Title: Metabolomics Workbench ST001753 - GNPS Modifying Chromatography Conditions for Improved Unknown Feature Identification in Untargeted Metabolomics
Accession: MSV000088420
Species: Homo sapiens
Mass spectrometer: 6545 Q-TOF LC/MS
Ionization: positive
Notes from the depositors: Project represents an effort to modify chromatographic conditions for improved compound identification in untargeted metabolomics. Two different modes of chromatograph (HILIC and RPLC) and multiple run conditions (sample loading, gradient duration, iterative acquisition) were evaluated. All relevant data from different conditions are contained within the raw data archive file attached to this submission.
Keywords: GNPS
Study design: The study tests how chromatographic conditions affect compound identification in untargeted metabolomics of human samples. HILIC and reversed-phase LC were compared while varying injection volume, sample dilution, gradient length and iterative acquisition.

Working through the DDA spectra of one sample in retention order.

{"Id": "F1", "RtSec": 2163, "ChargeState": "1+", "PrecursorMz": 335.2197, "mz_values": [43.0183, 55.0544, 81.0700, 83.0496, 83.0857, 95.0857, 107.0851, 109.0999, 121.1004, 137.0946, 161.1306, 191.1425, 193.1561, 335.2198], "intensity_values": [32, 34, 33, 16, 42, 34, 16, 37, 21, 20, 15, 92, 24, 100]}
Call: Ion formula C20H31O4+; adduct and structure open. Estimated probability 0.99.

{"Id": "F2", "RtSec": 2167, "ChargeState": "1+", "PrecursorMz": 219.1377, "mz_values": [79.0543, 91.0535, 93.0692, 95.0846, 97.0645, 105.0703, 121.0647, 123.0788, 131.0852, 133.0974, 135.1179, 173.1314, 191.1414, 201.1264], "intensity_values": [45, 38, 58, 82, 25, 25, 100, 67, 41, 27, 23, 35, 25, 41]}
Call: Ion formula C14H19O2+; adduct and structure open. Estimated probability 1.00.

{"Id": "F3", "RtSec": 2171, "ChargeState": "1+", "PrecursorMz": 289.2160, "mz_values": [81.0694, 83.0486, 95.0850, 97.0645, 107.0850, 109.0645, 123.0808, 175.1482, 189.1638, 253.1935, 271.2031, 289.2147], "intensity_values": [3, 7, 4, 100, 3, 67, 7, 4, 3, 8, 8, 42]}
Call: Putatively Testosterone (C19H28O2, [M+H]+): CC12CCC(=O)C=C1CCC1C2CCC2(C)C(O)CCC12. Belongs to Lipids and lipid-like molecules > Steroids and steroid derivatives.

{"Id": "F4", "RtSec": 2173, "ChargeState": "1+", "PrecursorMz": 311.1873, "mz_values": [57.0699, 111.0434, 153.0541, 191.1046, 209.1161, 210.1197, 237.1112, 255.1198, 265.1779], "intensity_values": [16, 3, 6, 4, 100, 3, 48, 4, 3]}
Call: C18H26NO2, seen as [M+Na]+. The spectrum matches pranolium, CC(C)[N+](C)(C)CC(O)COc1cccc2ccccc12 (MSI level 2). Class: Benzenoids > Naphthalenes.

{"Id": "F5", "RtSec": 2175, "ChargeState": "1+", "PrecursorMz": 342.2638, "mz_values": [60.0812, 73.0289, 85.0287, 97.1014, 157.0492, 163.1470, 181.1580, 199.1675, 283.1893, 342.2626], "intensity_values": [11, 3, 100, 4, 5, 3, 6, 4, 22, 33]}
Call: Level 3: CAR 12:1 | C19H35NO4 | [M+H]+. The chain is known only by its carbons and double bonds.

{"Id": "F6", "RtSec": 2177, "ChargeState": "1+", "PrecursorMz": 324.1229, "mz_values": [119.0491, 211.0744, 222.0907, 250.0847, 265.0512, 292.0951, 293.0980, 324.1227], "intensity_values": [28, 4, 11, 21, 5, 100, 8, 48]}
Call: Ion formula C19H18NO4+; adduct and structure open. Likely class: Azoles. Estimated probability 0.99.

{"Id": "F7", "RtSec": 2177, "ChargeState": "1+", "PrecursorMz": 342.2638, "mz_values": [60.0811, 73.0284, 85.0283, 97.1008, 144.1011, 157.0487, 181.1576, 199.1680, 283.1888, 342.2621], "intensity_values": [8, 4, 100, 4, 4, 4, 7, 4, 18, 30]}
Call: Fragments are those of a acylcarnitine. Mass fits CAR 12:1, C19H35NO4, as [M+H]+. Double-bond position and branching are not determined.

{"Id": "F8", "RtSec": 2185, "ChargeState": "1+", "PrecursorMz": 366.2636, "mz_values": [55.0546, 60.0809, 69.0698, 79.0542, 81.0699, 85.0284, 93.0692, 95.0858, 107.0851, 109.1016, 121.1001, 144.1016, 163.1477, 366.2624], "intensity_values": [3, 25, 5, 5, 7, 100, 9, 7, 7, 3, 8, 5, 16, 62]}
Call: Main product ions: 163.1477 C12H19+, 93.0692 C7H9+, 85.0284 C4H5O2+, 60.0809 C3H10N+. Ion formula C21H36NO4+; adduct and structure open. Likely class: Fatty Acyls. Estimated probability 1.00.

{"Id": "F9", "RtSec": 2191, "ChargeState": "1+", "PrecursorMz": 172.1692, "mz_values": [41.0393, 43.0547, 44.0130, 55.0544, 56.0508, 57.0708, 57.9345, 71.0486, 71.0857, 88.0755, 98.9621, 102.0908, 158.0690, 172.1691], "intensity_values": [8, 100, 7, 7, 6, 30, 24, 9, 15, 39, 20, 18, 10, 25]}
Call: C10H22NO+; most likely C10H21NO as [M+H]+. No structure assigned. Estimated probability 0.94.
Ranked candidates for C10H21NO [M+H]+: Decanamide, CCCCCCCCCC(N)=O, p=0.46 | something else, p=0.54

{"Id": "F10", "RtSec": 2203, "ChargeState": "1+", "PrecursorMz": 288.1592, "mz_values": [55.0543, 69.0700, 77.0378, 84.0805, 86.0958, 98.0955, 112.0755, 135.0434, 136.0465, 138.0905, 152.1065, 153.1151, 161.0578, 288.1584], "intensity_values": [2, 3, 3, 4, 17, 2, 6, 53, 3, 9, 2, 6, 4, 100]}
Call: Level 2: Piperanine | C17H21NO3 | [M+H]+ | O=C(C=CCCc1ccc2c(c1)OCO2)N1CCCCC1. (Organoheterocyclic compounds / Benzodioxoles)

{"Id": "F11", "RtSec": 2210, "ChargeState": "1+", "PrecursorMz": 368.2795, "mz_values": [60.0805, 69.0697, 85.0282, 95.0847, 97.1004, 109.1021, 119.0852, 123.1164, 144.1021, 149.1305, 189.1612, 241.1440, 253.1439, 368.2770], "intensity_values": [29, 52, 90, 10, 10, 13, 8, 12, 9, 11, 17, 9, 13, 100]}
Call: Ion formula C21H38NO4+; adduct and structure open. Estimated probability 1.00.

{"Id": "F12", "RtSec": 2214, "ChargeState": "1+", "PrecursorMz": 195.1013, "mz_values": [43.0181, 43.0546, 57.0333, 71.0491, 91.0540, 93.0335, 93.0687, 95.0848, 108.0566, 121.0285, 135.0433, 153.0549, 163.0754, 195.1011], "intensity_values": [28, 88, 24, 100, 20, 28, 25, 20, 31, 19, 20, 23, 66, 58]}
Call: Ion formula C11H15O3+; adduct and structure open. Estimated probability 0.99.
